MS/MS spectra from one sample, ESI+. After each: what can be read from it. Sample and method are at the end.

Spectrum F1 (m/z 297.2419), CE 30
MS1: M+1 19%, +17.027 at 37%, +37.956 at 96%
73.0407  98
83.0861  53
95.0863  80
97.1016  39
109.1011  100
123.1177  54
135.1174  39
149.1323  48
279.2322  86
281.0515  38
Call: Composition C18H33O3+; not identified further. It comes off at 892 s.
Peak assignments: 279.2322 C18H31O2+ | 149.1323 C11H17+ | 135.1174 C10H15+ | 123.1177 C9H15+ | 109.1011 C8H13+ | 97.1016 C7H13+ | 95.0863 C7H11+ | 83.0861 C6H11+

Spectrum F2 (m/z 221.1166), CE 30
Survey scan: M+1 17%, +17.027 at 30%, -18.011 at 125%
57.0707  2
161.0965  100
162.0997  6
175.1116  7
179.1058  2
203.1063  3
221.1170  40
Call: Composition C13H17O3+; not identified further. It comes off at 899 s.
Peak assignments: 221.1170 C13H17O3+ precursor | 175.1116 C12H15O+ | 161.0965 C11H13O+

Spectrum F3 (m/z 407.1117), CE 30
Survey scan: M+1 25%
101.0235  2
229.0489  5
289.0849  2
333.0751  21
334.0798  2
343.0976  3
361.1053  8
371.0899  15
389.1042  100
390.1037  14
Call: Ion C23H19O7+, likely [M+H]+ of C23H18O7; structure open. Class: Benzene and substituted derivatives. It comes off at 852 s.
Ranked candidates for C23H18O7 [M+H]+: 0.19 O=C(O)CCC(=O)c1ccc(Oc2ccc(Oc3ccc(C(=O)O)cc3)cc2)cc1 (in silico) | 0.81 not listed
Peak assignments: 389.1042 C23H17O6+

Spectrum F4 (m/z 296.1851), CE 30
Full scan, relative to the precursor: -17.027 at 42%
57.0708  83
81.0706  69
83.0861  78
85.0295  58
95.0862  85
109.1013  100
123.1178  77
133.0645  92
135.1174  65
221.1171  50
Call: Composition C16H26NO4+; not identified further. It comes off at 854 s.
Peak assignments: 221.1171 C13H17O3+ | 135.1174 C10H15+ | 133.0645 C9H9O+ | 123.1178 C9H15+ | 109.1013 C8H13+ | 95.0862 C7H11+ | 85.0295 C4H5O2+ | 83.0861 C6H11+ | 81.0706 C6H9+ | 57.0708 C4H9+

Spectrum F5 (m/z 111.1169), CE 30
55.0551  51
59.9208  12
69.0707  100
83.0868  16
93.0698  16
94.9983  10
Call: Composition C8H15+; not identified further. It comes off at 854 s.
Peak assignments: 83.0868 C6H11+ | 69.0707 C5H9+ | 55.0551 C4H7+

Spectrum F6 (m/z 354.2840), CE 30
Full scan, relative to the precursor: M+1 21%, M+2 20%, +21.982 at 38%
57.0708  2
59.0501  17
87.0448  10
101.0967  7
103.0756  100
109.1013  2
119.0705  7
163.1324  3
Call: Ion C17H40NO6+, likely [M+NH4]+ of C17H36O6; structure open. It comes off at 896 s.
Ranked candidates for C17H36O6 [M+NH4]+: 0.42 CCCCOCCOCCOCOCCOCCOCCCC | 0.58 not listed
Peak assignments: 119.0705 C5H11O3+ | 103.0756 C5H11O2+ | 101.0967 C6H13O+ | 87.0448 C4H7O2+ | 59.0501 C3H7O+

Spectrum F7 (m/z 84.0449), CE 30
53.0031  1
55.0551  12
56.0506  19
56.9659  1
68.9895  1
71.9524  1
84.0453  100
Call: Not annotated. It comes off at 906 s.

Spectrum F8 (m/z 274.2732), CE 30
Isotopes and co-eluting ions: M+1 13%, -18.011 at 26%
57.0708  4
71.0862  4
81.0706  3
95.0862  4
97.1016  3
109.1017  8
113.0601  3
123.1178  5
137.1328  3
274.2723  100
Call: Unassigned. It comes off at 912 s.

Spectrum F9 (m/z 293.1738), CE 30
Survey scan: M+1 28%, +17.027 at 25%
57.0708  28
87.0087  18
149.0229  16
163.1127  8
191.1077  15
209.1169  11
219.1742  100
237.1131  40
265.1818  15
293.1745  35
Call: Ion C17H25O4+, likely [M+H]+ of C17H24O4; structure open. It comes off at 864 s.
Ranked candidates for C17H24O4 [M+H]+: 0.48 3-(3,5-ditert-butyl-4-hydroxyphenyl)-2-oxopropanoic acid, CC(C)(C)c1cc(CC(=O)C(=O)O)cc(C(C)(C)C)c1O | 0.52 not listed
Peak assignments: 293.1745 C17H25O4+ precursor | 237.1131 C13H17O4+ | 219.1742 C15H23O+ | 191.1077 C12H15O2+ | 163.1127 C11H15O+ | 149.0229 C8H5O3+ | 87.0087 C3H3O3+ | 57.0708 C4H9+

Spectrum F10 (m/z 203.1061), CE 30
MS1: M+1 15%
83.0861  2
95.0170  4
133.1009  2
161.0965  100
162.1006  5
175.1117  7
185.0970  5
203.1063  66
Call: Composition C13H15O2+; not identified further. It comes off at 899 s.
Peak assignments: 203.1063 C13H15O2+ precursor | 185.0970 C13H13O+ | 175.1117 C12H15O+ | 161.0965 C11H13O+

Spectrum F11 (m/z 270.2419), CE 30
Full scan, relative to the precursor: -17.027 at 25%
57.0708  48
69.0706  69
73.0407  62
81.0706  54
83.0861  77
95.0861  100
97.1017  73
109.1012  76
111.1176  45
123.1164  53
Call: Composition C16H32NO2+; not identified further. It comes off at 903 s.
Peak assignments: 123.1164 C9H15+ | 111.1176 C8H15+ | 109.1012 C8H13+ | 97.1017 C7H13+ | 95.0861 C7H11+ | 83.0861 C6H11+ | 81.0706 C6H9+ | 69.0706 C5H9+ | 57.0708 C4H9+

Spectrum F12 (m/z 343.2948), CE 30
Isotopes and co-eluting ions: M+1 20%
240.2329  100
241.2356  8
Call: Composition C19H39N2O3+; not identified further. It comes off at 897 s.
Peak assignments: 240.2329 C15H30NO+

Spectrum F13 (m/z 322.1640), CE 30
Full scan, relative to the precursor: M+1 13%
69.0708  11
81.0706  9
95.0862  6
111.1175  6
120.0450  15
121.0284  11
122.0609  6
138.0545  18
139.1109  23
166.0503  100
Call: Composition C17H24NO5+; not identified further. It comes off at 863 s.
Peak assignments: 166.0503 C8H8NO3+ | 138.0545 C7H8NO2+ | 122.0609 C7H8NO+ | 121.0284 C7H5O2+ | 120.0450 C7H6NO+ | 111.1175 C8H15+ | 95.0862 C7H11+ | 81.0706 C6H9+ | 69.0708 C5H9+

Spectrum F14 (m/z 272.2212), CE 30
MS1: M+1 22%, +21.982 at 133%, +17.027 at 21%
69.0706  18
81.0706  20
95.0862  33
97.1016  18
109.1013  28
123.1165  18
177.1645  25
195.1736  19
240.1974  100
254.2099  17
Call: Composition C15H30NO3+; not identified further. It comes off at 899 s.
Peak assignments: 240.1974 C14H26NO2+ | 177.1645 C13H21+ | 123.1165 C9H15+ | 109.1013 C8H13+ | 97.1016 C7H13+ | 95.0862 C7H11+ | 81.0706 C6H9+ | 69.0706 C5H9+

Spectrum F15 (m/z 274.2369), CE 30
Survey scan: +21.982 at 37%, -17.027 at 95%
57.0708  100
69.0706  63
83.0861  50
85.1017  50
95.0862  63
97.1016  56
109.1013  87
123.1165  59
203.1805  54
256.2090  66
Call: Composition C15H32NO3+; not identified further. It comes off at 897 s.
Peak assignments: 203.1805 C15H23+ | 123.1165 C9H15+ | 109.1013 C8H13+ | 97.1016 C7H13+ | 95.0862 C7H11+ | 85.1017 C6H13+ | 83.0861 C6H11+ | 69.0706 C5H9+ | 57.0708 C4H9+

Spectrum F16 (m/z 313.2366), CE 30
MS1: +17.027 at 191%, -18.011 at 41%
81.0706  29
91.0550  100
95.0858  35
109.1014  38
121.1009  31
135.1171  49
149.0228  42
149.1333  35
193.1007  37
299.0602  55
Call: Composition C18H33O4+; not identified further. It comes off at 868 s.
Peak assignments: 149.1333 C11H17+ | 135.1171 C10H15+ | 121.1009 C9H13+ | 109.1014 C8H13+ | 95.0858 C7H11+ | 91.0550 C7H7+ | 81.0706 C6H9+

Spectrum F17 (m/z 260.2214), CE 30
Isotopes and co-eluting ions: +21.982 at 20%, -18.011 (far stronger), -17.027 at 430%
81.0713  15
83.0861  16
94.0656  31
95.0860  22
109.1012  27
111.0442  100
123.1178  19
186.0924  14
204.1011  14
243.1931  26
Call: Composition C14H30NO3+; not identified further. It comes off at 883 s.
Peak assignments: 123.1178 C9H15+ | 111.0442 C6H7O2+ | 109.1012 C8H13+ | 95.0860 C7H11+ | 83.0861 C6H11+

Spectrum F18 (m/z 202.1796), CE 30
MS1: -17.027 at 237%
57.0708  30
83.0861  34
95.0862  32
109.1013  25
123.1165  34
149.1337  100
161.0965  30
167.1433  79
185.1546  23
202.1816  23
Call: Ion C11H24NO2+, likely [M+NH4]+ of C11H20O2; structure open. It comes off at 869 s.
Ranked candidates for C11H20O2 [M+NH4]+: 0.08 CCCCCCC1(C)CCC(=O)O1 | 0.06 gamma-Undecalactone, CCCCCCCC1CCC(=O)O1 | 0.04 5-Hexyl-4-methyldihydrofuran-2(3H)-one, CCCCCCC1OC(=O)CC1C | 0.82 not listed
Peak assignments: 202.1816 C11H24NO2+ precursor | 185.1546 C11H21O2+ | 167.1433 C11H19O+ | 149.1337 C11H17+ | 123.1165 C9H15+ | 109.1013 C8H13+ | 95.0862 C7H11+ | 83.0861 C6H11+ | 57.0708 C4H9+

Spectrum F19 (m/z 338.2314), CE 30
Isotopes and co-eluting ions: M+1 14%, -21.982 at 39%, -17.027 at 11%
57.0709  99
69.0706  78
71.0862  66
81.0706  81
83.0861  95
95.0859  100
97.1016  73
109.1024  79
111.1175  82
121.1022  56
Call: Composition C19H32NO4+; not identified further. It comes off at 878 s.
Peak assignments: 121.1022 C9H13+ | 111.1175 C8H15+ | 109.1024 C8H13+ | 97.1016 C7H13+ | 95.0859 C7H11+ | 83.0861 C6H11+ | 81.0706 C6H9+ | 71.0862 C5H11+ | 69.0706 C5H9+ | 57.0709 C4H9+

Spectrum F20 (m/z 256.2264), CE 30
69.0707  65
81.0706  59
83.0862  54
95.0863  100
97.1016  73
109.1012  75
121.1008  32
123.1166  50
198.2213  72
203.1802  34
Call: Composition C15H30NO2+; not identified further. It comes off at 880 s.
Peak assignments: 203.1802 C15H23+ | 123.1166 C9H15+ | 121.1008 C9H13+ | 109.1012 C8H13+ | 97.1016 C7H13+ | 95.0863 C7H11+ | 83.0862 C6H11+ | 81.0706 C6H9+ | 69.0707 C5H9+

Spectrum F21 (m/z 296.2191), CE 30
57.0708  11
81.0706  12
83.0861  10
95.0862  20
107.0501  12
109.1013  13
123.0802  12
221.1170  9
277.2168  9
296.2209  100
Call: Composition C15H31NNaO3+; not identified further. Another ion of the same compound would help confirm this. It comes off at 880 s.
Peak assignments: 296.2209 C15H31NNaO3+ precursor | 123.0802 C8H11O+ | 109.1013 C8H13+ | 107.0501 C7H7O+ | 95.0862 C7H11+ | 83.0861 C6H11+ | 81.0706 C6H9+ | 57.0708 C4H9+

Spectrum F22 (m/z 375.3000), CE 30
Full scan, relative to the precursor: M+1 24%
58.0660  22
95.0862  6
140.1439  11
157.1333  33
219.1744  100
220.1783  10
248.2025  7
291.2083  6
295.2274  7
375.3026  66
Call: Composition C23H39N2O2+; not identified further. It comes off at 875 s.
Peak assignments: 375.3026 C23H39N2O2+ precursor | 291.2083 C17H27N2O2+ | 248.2025 C16H26NO+ | 219.1744 C15H23O+ | 157.1333 C8H17N2O+ | 140.1439 C9H18N+ | 95.0862 C7H11+ | 58.0660 C3H8N+

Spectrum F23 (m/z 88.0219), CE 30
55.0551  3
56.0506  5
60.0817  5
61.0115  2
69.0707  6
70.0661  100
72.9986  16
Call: Unassigned. It comes off at 888 s.

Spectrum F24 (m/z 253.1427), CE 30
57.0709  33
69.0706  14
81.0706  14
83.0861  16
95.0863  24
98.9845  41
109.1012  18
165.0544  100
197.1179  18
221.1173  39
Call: Ion C14H21O4+, likely [M+H]+ of C14H20O4; structure open. It comes off at 896 s.
Peak assignments: 221.1173 C13H17O3+ | 197.1179 C11H17O3+ | 165.0544 C9H9O3+ | 109.1012 C8H13+ | 95.0863 C7H11+ | 83.0861 C6H11+ | 81.0706 C6H9+ | 69.0706 C5H9+ | 57.0709 C4H9+

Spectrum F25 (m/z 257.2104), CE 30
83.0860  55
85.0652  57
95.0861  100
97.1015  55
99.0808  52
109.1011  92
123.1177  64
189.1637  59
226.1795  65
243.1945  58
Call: Ion C15H29O3+, likely [M+H]+ of C15H28O3; structure open. It comes off at 887 s.
Ranked candidates for C15H28O3 [M+H]+: 0.15 methyl 12-oxotetradecanoate, CCC(=O)CCCCCCCCCCC(=O)OC | 0.85 not listed
Peak assignments: 189.1637 C14H21+ | 123.1177 C9H15+ | 109.1011 C8H13+ | 99.0808 C6H11O+ | 97.1015 C7H13+ | 95.0861 C7H11+ | 85.0652 C5H9O+ | 83.0860 C6H11+

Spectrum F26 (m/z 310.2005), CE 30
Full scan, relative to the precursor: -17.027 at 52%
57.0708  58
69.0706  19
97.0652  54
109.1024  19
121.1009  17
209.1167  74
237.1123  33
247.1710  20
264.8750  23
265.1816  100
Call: Ion C17H28NO4+, likely [M+NH4]+ of C17H24O4; structure open. It comes off at 875 s.
Peak assignments: 265.1816 C16H25O3+ | 247.1710 C16H23O2+ | 237.1123 C13H17O4+ | 121.1009 C9H13+ | 109.1024 C8H13+ | 97.0652 C6H9O+ | 69.0706 C5H9+ | 57.0708 C4H9+

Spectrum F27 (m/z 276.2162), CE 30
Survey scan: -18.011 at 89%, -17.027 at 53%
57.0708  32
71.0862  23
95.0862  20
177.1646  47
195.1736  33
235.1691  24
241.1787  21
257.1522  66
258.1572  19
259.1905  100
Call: Ion C14H30NO4+, likely [M+NH4]+ of C14H26O4; structure open. It comes off at 891 s.
Ranked candidates for C14H26O4 [M+NH4]+: 0.28 Tetradecanedioic acid, O=C(O)CCCCCCCCCCCCC(=O)O | 0.72 not listed
Peak assignments: 259.1905 C14H27O4+ | 177.1646 C13H21+ | 95.0862 C7H11+ | 71.0862 C5H11+ | 57.0708 C4H9+

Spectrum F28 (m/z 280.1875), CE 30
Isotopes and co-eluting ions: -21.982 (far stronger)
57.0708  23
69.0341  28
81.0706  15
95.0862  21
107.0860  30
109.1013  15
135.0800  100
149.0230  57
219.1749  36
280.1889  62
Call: Ion C14H27NNaO3+, likely [M+Na]+ of C14H27NO3; structure open. Another ion of the same compound would help confirm this. It comes off at 854 s.
Peak assignments: 280.1889 C14H27NNaO3+ precursor | 135.0800 C9H11O+ | 109.1013 C8H13+ | 107.0860 C8H11+ | 95.0862 C7H11+ | 81.0706 C6H9+ | 69.0341 C4H5O+ | 57.0708 C4H9+

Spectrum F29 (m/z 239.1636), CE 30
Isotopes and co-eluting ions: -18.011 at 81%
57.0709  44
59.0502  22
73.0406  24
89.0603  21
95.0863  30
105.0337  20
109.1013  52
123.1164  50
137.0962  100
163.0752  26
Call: Ion C14H23O3+, likely [M+H]+ of C14H22O3; structure open. It comes off at 885 s.
Peak assignments: 137.0962 C9H13O+ | 123.1164 C9H15+ | 109.1013 C8H13+ | 105.0337 C7H5O+ | 95.0863 C7H11+ | 59.0502 C3H7O+ | 57.0709 C4H9+

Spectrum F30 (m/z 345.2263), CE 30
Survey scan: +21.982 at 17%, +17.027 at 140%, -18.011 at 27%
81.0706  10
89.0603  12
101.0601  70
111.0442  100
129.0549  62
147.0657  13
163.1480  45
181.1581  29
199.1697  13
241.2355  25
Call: Ion C18H33O6+, likely [M+H]+ of C18H32O6; structure open. It comes off at 908 s.
Ranked candidates for C18H32O6 [M+H]+: 0.12 O=C(O)CCCCCCCCCCCOC(=O)CCCCC(=O)O (in silico) | 0.88 not listed
Peak assignments: 199.1697 C12H23O2+ | 163.1480 C12H19+ | 147.0657 C6H11O4+ | 129.0549 C6H9O3+ | 111.0442 C6H7O2+ | 101.0601 C5H9O2+ | 89.0603 C4H9O2+ | 81.0706 C6H9+

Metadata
Sample origin: Homo sapiens
Instrument: Agilent 6545 QTOF
Genotype: control (empty vector)
Extract: 80% methanol
Material: breast cancer cells
Strain: MDA-MB-231
Sample: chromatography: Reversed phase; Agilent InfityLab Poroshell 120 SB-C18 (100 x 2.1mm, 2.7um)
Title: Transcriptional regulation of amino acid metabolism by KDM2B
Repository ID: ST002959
